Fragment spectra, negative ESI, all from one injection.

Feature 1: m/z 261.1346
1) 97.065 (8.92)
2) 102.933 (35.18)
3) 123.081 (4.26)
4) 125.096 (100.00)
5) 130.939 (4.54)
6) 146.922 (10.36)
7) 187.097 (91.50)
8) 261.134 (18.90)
Ion formula C12H21O6-; adduct and structure open. Estimated probability 1.00. tR 496 s. Collision energy 35.
Peak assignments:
- 97.065: C6H9O-
- 123.081: C8H11O-
- 125.096: C8H13O-
- 187.097: C9H15O4- loss of C3H6O2
- 261.134: precursor

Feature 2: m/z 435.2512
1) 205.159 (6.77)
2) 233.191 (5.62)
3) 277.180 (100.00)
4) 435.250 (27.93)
Ion C23H35N2O6-, likely [M-H]- of C23H36N2O6; structure open. Estimated probability 0.97. tR 587 s. Collision energy 35.
Chance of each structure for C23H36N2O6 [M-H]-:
- CC(C)(C)c1cc(CCC(=O)OCCNC(=O)C(=O)NCCO)cc(C(C)(C)C)c1O (in silico) (0.21)
- not listed (0.79)
Peak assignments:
- 205.159: C14H21O-
- 233.191: C16H25O-
- 277.180: C17H25O3-
- 435.250: precursor

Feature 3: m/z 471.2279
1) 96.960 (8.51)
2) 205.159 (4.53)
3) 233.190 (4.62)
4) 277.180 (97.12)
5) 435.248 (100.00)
Ion C23H36ClN2O6-, likely [M+Cl]- of C23H36N2O6; structure open. Likely class: Carboxylic acids and derivatives. Estimated probability 0.94. tR 587 s. Collision energy 35.
Chance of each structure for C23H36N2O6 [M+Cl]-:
- CC(C)(C)c1cc(CCC(=O)OCCNC(=O)C(=O)NCCO)cc(C(C)(C)C)c1O (in silico) (0.21)
- not listed (0.79)
Peak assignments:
- 205.159: C14H21O-
- 233.190: C16H25O-
- 277.180: C17H25O3-
- 435.248: C23H35N2O6- loss of HCl

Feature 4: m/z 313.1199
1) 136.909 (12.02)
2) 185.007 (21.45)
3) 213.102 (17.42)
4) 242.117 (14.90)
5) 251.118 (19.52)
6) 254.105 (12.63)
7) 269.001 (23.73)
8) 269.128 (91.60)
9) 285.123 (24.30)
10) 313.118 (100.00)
Ion C17H17N2O4-, likely [M-H]- of C17H18N2O4; structure open. Estimated probability 0.88. tR 558 s. Collision energy 35.
Chance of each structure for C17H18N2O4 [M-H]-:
- C=CC1=C(C)C(=O)NC1=Cc1[nH]c(C=O)c(CCC(=O)O)c1C (0.35)
- C=CC1=C(C)C(=Cc2[nH]c(C=O)c(CCC(=O)O)c2C)NC1=O (0.18)
- not listed (0.47)
Peak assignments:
- 213.102: C13H13N2O-
- 242.117: C15H16NO2- loss of C2HNO2
- 251.118: C16H15N2O- loss of CH2O3
- 254.105: C15H14N2O2-•
- 269.128: C16H17N2O2- loss of CO2
- 285.123: C16H17N2O3- loss of CO
- 313.118: precursor

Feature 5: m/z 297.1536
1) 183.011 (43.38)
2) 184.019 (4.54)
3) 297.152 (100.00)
Ion formula C16H25O3S-; adduct and structure open. Estimated probability 1.00. tR 601 s. Collision energy 35.
Peak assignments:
- 183.011: C8H7O3S-
- 184.019: C8H8O3S-•
- 297.152: precursor

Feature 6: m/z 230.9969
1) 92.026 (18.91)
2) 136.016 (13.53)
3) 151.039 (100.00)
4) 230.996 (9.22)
Ion C8H7O6S-, likely [M-H]- of C8H8O6S; structure open. Estimated probability 1.00. tR 554 s. Collision energy 35.
Chance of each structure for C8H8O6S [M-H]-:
- methyl-4-hydroxybenzoate O-sulfate, COC(=O)c1ccc(OS(=O)(=O)O)cc1 (0.49)
- Vanillin-4-sulfate, COc1cc(C=O)ccc1OS(=O)(=O)O (0.04)
- COC(=O)c1cccc(OS(=O)(=O)O)c1 (in silico) (0.03)
- not listed (0.44)
Peak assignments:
- 92.026: C6H4O-•
- 136.016: C7H4O3-•
- 151.039: C8H7O3- loss of SO3
- 230.996: precursor

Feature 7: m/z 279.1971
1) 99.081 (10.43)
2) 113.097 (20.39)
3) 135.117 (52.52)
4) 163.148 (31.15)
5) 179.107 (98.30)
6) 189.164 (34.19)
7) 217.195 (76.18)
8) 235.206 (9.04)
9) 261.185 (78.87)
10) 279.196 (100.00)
[M-H]- of FA 17:3;O, C17H28O3; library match, given at the level the spectrum supports. The places of the oxygens and of any double bond are not determined. tR 605 s. Collision energy 35.
Peak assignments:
- 113.097: C7H13O-
- 135.117: C10H15-
- 163.148: C12H19-
- 179.107: C11H15O2-
- 189.164: C14H21- loss of C3H6O3
- 217.195: C16H25- loss of CH2O3
- 235.206: C16H27O- loss of CO2
- 261.185: C17H25O2- loss of H2O
- 279.196: precursor

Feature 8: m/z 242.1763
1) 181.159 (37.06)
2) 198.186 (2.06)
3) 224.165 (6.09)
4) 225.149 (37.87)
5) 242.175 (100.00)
Ion formula C13H24NO3-; adduct and structure open. Estimated probability 1.00. tR 557 s. Collision energy 35.
Peak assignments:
- 181.159: C12H21O- loss of CH3NO2
- 198.186: C12H24NO- loss of CO2
- 224.165: C13H22NO2- loss of H2O
- 225.149: C13H21O3- loss of NH3
- 242.175: precursor

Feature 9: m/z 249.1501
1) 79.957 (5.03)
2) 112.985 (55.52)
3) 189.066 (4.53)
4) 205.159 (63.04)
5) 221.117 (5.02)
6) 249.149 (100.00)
Ion C15H21O3-, likely [M-H]- of C15H22O3; structure open. Estimated probability 0.97. tR 591 s. Collision energy 35.
Chance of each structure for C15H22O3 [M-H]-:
- 3,5-Di-Tert-Butyl-4-Hydroxybenzoic Acid, CC(C)(C)c1cc(C(=O)O)cc(C(C)(C)C)c1O (0.15)
- 3,5-ditert-butyl-2-hydroxybenzoic acid, CC(C)(C)c1cc(C(=O)O)c(O)c(C(C)(C)C)c1 (0.06)
- not listed (0.79)
Peak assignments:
- 205.159: C14H21O- loss of CO2
- 221.117: C13H17O3- loss of C2H4
- 249.149: precursor

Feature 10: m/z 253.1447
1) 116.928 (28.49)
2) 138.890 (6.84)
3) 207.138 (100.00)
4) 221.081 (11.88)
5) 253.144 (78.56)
Ion formula C14H21O4-; adduct and structure open. Estimated probability 0.99. tR 555 s. Collision energy 35.
Peak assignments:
- 207.138: C13H19O2- loss of CH2O2
- 253.144: precursor

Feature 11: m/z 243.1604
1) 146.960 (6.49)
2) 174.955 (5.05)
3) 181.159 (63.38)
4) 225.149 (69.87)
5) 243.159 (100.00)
[M-H]- of Brassylic acid (C13H24O4); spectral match. O=C(O)CCCCCCCCCCCC(=O)O The spectrum does not place double bonds or branches. tR 582 s. Collision energy 35.
Peak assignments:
- 181.159: C12H21O- loss of CH2O3
- 225.149: C13H21O3- loss of H2O
- 243.159: precursor

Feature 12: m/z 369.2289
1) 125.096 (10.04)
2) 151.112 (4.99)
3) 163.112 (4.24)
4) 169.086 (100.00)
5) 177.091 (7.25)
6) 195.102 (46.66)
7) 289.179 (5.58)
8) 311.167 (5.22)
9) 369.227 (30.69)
Neutral formula C20H34O6 ([M-H]-); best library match TXB2, SMILES CCCCCC(O)C=CC1OC(O)CC(O)C1CC=CCCCC(=O)O. tR 558 s. Collision energy 35.
Peak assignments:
- 125.096: C8H13O-
- 151.112: C10H15O-
- 163.112: C11H15O-
- 169.086: C9H13O3-
- 177.091: C11H13O2-
- 195.102: C11H15O3-
- 289.179: C18H25O3- loss of C2H8O3
- 369.227: precursor

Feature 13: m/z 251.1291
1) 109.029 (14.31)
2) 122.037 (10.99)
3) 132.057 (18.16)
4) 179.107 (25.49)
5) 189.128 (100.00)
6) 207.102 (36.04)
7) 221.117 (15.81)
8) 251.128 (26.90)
Ion C14H19O4-, likely [M-H]- of C14H20O4; structure open. Estimated probability 0.97. tR 559 s. Collision energy 35.
Chance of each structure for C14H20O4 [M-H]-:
- Frequentin, CCCC=CC=CC1CC(O)C(O)C(=O)C1C=O (0.30)
- CC1CCCCC2C(=O)C=CC(O)C2CC(=O)O1 (0.13)
- Violaceoid F, CCCCCC=CC1=C(CO)C(=O)C2OC2C1O (0.03)
- not listed (0.54)
Peak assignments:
- 109.029: C6H5O2-
- 122.037: C7H6O2-•
- 132.057: C9H8O-•
- 179.107: C11H15O2- loss of C3H4O2
- 189.128: C13H17O- loss of CH2O3
- 207.102: C12H15O3- loss of C2H4O
- 221.117: C13H17O3- loss of CH2O
- 251.128: precursor

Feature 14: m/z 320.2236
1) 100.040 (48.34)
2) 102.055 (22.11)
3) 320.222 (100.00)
Ion C19H30NO3-, likely [M-H]- of C19H31NO3; structure open. Estimated probability 0.99. tR 581 s. Collision energy 35.
Chance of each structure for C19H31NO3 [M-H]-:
- CC(C)(C)c1cc(CCC(=O)NCCO)cc(C(C)(C)C)c1O (0.49)
- not listed (0.51)
Peak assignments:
- 100.040: C4H6NO2-
- 102.055: C4H8NO2-
- 320.222: precursor

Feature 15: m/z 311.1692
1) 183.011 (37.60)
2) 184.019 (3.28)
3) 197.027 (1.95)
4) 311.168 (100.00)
Ion formula C17H27O3S-; adduct and structure open. Estimated probability 1.00. tR 606 s. Collision energy 35.
Peak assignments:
- 183.011: C8H7O3S-
- 197.027: C9H9O3S-
- 311.168: precursor

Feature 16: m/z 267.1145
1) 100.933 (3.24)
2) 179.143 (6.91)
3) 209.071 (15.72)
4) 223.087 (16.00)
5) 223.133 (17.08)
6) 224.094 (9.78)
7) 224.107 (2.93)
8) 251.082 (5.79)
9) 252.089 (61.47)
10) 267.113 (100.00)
Ion C16H15N2O2-, likely [M-H]- of C16H16N2O2; structure open. Estimated probability 0.98. tR 595 s. Collision energy 35.
Chance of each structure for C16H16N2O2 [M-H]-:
- CC1=CC(C)=NC1=C1C(=O)C(c2[nH]c(C)cc2C)C1=O (0.24)
- CC1=CC(C)N2C(=O)C3=C4C(C)=CC(C)N4C(=O)C3=C12 (0.14)
- C=C1C=C(C)c2cc3c(C)cc(O)nc3c(O)c2N1C (0.04)
- not listed (0.58)
Peak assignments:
- 209.071: C13H9N2O- loss of C3H6O
- 223.087: C14H11N2O- loss of C2H4O
- 224.094: C14H12N2O-•
- 224.107: C15H14NO- loss of HNCO
- 251.082: C15H11N2O2- loss of CH4
- 252.089: C15H12N2O2-•
- 267.113: precursor

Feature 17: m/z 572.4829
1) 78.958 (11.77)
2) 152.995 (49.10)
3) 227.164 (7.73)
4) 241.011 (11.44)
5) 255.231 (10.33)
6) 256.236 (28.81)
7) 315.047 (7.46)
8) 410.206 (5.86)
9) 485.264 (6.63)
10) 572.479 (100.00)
No annotation. tR 609 s. Collision energy 35.

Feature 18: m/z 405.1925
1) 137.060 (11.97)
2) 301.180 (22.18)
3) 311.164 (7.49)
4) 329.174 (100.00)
Cortisone, C21H28O5, [M+HCOO]-, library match (level 2). SMILES CC12CCC(=O)C=C1CCC1C2C(=O)CC2(C)C1CCC2(O)C(=O)CO. tR 533 s. Collision energy 35.
Peak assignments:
- 137.060: C8H9O2-
- 301.180: C19H25O3-
- 311.164: C20H23O3- loss of C2H6O4
- 329.174: C20H25O4- loss of C2H4O3

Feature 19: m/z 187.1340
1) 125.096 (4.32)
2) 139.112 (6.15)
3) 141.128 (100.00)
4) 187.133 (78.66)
Ion formula C10H19O3-; adduct and structure open. Likely class: Fatty Acyls. Estimated probability 1.00. tR 584 s. Collision energy 35.
Peak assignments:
- 125.096: C8H13O- loss of C2H6O2
- 139.112: C9H15O- loss of CH4O2
- 141.128: C9H17O- loss of CH2O2
- 187.133: precursor

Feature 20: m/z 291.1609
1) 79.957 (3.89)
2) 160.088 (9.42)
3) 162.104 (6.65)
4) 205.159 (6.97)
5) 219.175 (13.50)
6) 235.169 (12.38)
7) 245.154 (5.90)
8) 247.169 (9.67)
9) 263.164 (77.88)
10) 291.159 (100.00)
Ion formula C17H23O4-; adduct and structure open. Estimated probability 1.00. tR 590 s. Collision energy 35.
Peak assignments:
- 160.088: C11H12O-•
- 205.159: C14H21O- loss of C3H2O3
- 219.175: C15H23O- loss of C2O3
- 235.169: C15H23O2- loss of C2O2
- 245.154: C16H21O2- loss of CH2O2
- 247.169: C16H23O2- loss of CO2
- 263.164: C16H23O3- loss of CO
- 291.159: precursor

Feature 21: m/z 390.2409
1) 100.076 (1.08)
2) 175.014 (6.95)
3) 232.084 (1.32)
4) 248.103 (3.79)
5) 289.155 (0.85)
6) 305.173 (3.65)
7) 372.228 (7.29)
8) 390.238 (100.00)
Ion C21H32N3O4-, likely [M-H]- of C21H33N3O4; structure open. Estimated probability 0.91. tR 593 s. Collision energy 35.
Chance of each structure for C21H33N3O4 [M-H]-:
- CC(C)(C)C(=O)Nc1cc(NC(=O)C(C)(C)C)c(O)c(NC(=O)C(C)(C)C)c1 (in silico) (0.14)
- CC(C)(C)NC(=O)c1cc(NC(=O)C(C)(C)C)c(O)c(NC(=O)C(C)(C)C)c1 (0.06)
- CC(C)(C)NC(=O)c1cc(NC(=O)C(C)(C)C)cc(NC(=O)C(C)(C)C)c1O (0.03)
- not listed (0.77)
Peak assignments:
- 100.076: C5H10NO-
- 232.084: C12H12N2O3-•
- 248.103: C12H14N3O3-
- 289.155: C16H21N2O3-
- 372.228: C21H30N3O3- loss of H2O
- 390.238: precursor

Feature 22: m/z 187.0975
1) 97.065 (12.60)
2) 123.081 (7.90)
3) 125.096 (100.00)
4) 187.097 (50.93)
[M-H]- of C9H16O4: Azelaic acid, O=C(O)CCCCCCCC(=O)O. Estimated probability 0.91. tR 509 s. Collision energy 35.
Chance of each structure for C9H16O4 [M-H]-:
- Azelaic acid, O=C(O)CCCCCCCC(=O)O (0.91)
- not listed (0.09)
Peak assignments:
- 97.065: C6H9O- loss of C3H6O3
- 123.081: C8H11O- loss of CH2O2 + H2O
- 125.096: C8H13O- loss of CH2O3
- 187.097: precursor

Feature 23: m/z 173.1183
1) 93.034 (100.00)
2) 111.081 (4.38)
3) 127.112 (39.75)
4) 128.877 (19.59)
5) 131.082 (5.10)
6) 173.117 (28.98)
Ion formula C9H17O3-; adduct and structure open. Estimated probability 0.98. tR 569 s. Collision energy 35.
Peak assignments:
- 93.034: C6H5O- loss of C3H12O2
- 111.081: C7H11O- loss of C2H6O2
- 127.112: C8H15O- loss of CH2O2
- 173.117: precursor

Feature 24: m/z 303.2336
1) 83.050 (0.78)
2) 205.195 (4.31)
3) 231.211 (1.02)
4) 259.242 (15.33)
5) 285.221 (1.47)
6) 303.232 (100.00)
Level 3: C20H32O2 | [M-H]- | FA 20:4 or isomer. tR 597 s. Collision energy 35.
Peak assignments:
- 83.050: C5H7O-
- 205.195: C15H25- loss of C5H6O2
- 231.211: C17H27- loss of C3H4O2
- 259.242: C19H31- loss of CO2
- 285.221: C20H29O- loss of H2O
- 303.232: precursor

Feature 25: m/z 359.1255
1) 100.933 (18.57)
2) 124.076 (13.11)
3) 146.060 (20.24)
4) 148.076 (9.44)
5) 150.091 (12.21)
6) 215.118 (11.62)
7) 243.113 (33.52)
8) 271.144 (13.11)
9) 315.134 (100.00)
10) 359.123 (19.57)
Ion C18H19N2O6-, likely [M-H]- of C18H20N2O6; structure open. Estimated probability 0.96. tR 514 s. Collision energy 35.
Chance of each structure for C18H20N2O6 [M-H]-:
- CC1=C(CCC(=O)O)C(=Cc2[nH]c(C=O)c(C)c2CCC(=O)O)NC1=O (in silico) (0.12)
- not listed (0.88)
Peak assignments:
- 124.076: C7H10NO-
- 146.060: C9H8NO-
- 148.076: C9H10NO-
- 150.091: C9H12NO-
- 215.118: C13H15N2O-
- 243.113: C14H15N2O2-
- 271.144: C16H19N2O2- loss of C2O4
- 315.134: C17H19N2O4- loss of CO2
- 359.123: precursor

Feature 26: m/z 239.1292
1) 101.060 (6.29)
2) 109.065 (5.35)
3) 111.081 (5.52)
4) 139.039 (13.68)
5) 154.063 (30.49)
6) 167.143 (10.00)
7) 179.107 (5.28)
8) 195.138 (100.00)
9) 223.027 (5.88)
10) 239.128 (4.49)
Ion C13H19O4-, likely [M-H]- of C13H20O4; structure open. Estimated probability 0.99. tR 577 s. Collision energy 35.
Chance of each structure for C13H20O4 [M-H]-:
- CC(C)CC(=O)C1=C(O)C(CC(C)C)OC1=O (0.07)
- CC(C)(C)C(=O)C1(O)OC(=O)C=C1C(C)(C)C (in silico) (0.07)
- not listed (0.86)
Peak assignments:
- 101.060: C5H9O2-
- 109.065: C7H9O-
- 111.081: C7H11O-
- 139.039: C7H7O3-
- 154.063: C8H10O3-•
- 167.143: C11H19O- loss of C2O3
- 179.107: C11H15O2- loss of C2H4O2
- 195.138: C12H19O2- loss of CO2
- 239.128: precursor

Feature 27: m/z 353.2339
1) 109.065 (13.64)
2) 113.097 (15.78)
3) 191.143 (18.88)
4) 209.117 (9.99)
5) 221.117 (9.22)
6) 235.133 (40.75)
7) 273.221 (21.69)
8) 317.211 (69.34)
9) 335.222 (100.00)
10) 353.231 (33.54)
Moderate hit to alprostadil, CCCCCC(O)C=CC1C(O)CC(=O)C1CCCCCCC(=O)O; C20H34O5 as [M-H]-. The formula is firmer than the structure. Could also be Prostaglandin H1 (CCCCCC(O)C=CC1C2CC(OO2)C1CCCCCCC(=O)O). tR 565 s. Collision energy 35.
Peak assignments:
- 109.065: C7H9O-
- 113.097: C7H13O-
- 191.143: C13H19O-
- 209.117: C12H17O3-
- 221.117: C13H17O3-
- 235.133: C14H19O3-
- 273.221: C19H29O- loss of CH4O4
- 317.211: C20H29O3- loss of 2 H2O
- 335.222: C20H31O4- loss of H2O
- 353.231: precursor

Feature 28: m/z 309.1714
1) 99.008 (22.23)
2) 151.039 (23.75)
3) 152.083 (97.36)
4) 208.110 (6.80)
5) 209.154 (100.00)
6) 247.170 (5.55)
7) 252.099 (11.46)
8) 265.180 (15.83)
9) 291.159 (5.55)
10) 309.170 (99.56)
Ion formula C17H25O5-; adduct and structure open. Estimated probability 1.00. tR 576 s. Collision energy 35.
Peak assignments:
- 99.008: C4H3O3-
- 151.039: C8H7O3-
- 152.083: C9H12O2-•
- 209.154: C13H21O2-
- 247.170: C16H23O2- loss of CH2O3
- 252.099: C13H16O5-•
- 265.180: C16H25O3- loss of CO2
- 291.159: C17H23O4- loss of H2O
- 309.170: precursor

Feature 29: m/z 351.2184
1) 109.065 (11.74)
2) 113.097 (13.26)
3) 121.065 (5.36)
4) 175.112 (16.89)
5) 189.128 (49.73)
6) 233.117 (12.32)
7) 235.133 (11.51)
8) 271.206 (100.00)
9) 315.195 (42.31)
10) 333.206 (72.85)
[M-H]-, C20H32O5, CCCCCC(O)C=CC1C(O)CC(=O)C1CC=CCCCC(=O)O, Prostaglandin E2 [level 2] Could also be prostaglandin h2 (CCCCCC(O)C=CC1C2CC(OO2)C1CC=CCCCC(=O)O). tR 564 s. Collision energy 35.
Peak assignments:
- 109.065: C7H9O-
- 113.097: C7H13O-
- 121.065: C8H9O-
- 175.112: C12H15O-
- 189.128: C13H17O-
- 233.117: C14H17O3-
- 235.133: C14H19O3-
- 271.206: C19H27O- loss of CH4O4
- 315.195: C20H27O3- loss of 2 H2O
- 333.206: C20H29O4- loss of H2O

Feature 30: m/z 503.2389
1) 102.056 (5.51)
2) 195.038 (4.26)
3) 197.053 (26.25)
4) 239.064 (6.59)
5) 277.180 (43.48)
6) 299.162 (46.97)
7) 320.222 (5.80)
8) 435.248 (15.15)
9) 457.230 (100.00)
Ion formula C24H36N2NaO8-; adduct and structure open. Another ion of the same compound would help confirm this. Estimated probability 0.93. tR 589 s. Collision energy 35.
Peak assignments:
- 102.056: C4H8NO2-
- 195.038: C6H8N2NaO4-
- 197.053: C6H10N2NaO4-
- 239.064: C8H12N2NaO5-
- 277.180: C17H25O3-
- 299.162: C17H24NaO3-
- 320.222: C19H30NO3-
- 435.248: C23H35N2O6- loss of CHNaO2
- 457.230: C23H34N2NaO6- loss of CH2O2

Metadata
Source: Homo sapiens
Instrument: Thermo Fusion Tribrid Orbitrap
Study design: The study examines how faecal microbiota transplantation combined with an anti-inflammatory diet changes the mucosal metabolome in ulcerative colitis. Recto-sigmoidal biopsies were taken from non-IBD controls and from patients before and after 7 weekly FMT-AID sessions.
Sample metadata: material: colon biopsy; clinical group: ulcerative colitis; treatment: before FMT-AID; factor: Pre-FMT; chromatography: Reversed phase; ACQUITY UPLC CSH C18 (100 x 1 mm, 1.7 um)
Title: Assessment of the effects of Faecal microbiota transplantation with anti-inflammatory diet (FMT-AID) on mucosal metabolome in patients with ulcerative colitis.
